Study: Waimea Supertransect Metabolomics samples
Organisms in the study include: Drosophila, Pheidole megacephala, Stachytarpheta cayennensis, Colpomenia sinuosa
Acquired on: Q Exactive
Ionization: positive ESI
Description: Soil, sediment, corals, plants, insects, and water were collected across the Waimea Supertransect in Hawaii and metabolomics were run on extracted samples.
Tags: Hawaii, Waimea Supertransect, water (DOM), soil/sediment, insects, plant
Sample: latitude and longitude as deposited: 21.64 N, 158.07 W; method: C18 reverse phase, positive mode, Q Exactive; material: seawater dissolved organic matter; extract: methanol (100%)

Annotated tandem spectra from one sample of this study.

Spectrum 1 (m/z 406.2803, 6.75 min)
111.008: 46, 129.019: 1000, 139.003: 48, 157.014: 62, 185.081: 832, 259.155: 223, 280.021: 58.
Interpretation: Likely formula C20H36O7 ([M+NH4]+, ion C20H40NO7+). Class: Carboxylic acids and derivatives. Estimated probability 0.99.
Peak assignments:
- 259.155: C13H23O5+ loss of C7H17NO2
- 185.081: C9H13O4+
- 157.014: C6H5O5+
- 129.019: C5H5O4+
- 111.008: C5H3O3+
Possible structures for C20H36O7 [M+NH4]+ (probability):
- CCCCCCOC(=O)C(O)(CC(=O)OCCCC)CC(=O)OCCCC, p=0.28
- CCCCCCOC(=O)CC(O)(CC(=O)OCCCC)C(=O)OCCCC (in silico), p=0.15
- tributyl 2-ethoxypropane-1,2,3-tricarboxylate, CCCCOC(=O)CC(CC(=O)OCCCC)(OCC)C(=O)OCCCC, p=0.04
- other, p=0.53

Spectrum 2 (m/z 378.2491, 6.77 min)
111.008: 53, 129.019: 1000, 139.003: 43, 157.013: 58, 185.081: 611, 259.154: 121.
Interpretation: [M+NH4]+, C18H32O7, CCCCOC(=O)CC(O)(CC(=O)OCCCC)C(=O)OCCCC, Tributyl citrate [level 2]. Compound class: Organic acids and derivatives > Carboxylic acids and derivatives.
Peak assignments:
- 259.154: C13H23O5+ loss of C5H13NO2
- 185.081: C9H13O4+ loss of C9H23NO3
- 157.013: C6H5O5+
- 129.019: C5H5O4+
- 111.008: C5H3O3+

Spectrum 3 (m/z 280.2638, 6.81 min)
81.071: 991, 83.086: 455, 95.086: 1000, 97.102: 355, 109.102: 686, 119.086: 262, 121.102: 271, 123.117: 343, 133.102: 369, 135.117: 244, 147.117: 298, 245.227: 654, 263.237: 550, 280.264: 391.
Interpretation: Ion formula C18H34NO+; adduct and structure open. Class: Fatty Acyls. Estimated probability 0.99.
Peak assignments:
- 280.264: precursor
- 263.237: C18H31O+ loss of NH3
- 245.227: C18H29+ loss of H2O + NH3
- 147.117: C11H15+ loss of C7H19NO
- 135.117: C10H15+ loss of C8H19NO
- 133.102: C10H13+ loss of C8H21NO
- 123.117: C9H15+ loss of C9H19NO
- 121.102: C9H13+ loss of C9H21NO
- 119.086: C9H11+ loss of C9H23NO
- 109.102: C8H13+ loss of C10H21NO
- 97.102: C7H13+ loss of C11H21NO
- 95.086: C7H11+ loss of C11H23NO
- 83.086: C6H11+ loss of C12H23NO
- 81.071: C6H9+ loss of C12H25NO

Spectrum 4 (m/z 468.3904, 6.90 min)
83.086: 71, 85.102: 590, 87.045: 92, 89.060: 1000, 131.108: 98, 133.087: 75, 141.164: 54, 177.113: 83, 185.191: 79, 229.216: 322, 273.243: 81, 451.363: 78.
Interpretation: Likely formula C24H50O7 ([M+NH4]+, ion C24H54NO7+). Class: Organooxygen compounds. Estimated probability 0.98.
Peak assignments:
- 451.363: C24H51O7+ loss of NH3
- 229.216: C14H29O2+
- 185.191: C12H25O+
- 141.164: C10H21+
- 131.108: C7H15O2+
- 87.045: C4H7O2+
- 85.102: C6H13+
- 83.086: C6H11+

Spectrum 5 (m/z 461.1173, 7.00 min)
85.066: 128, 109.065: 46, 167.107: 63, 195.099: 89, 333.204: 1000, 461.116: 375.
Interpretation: No confident match or formula.
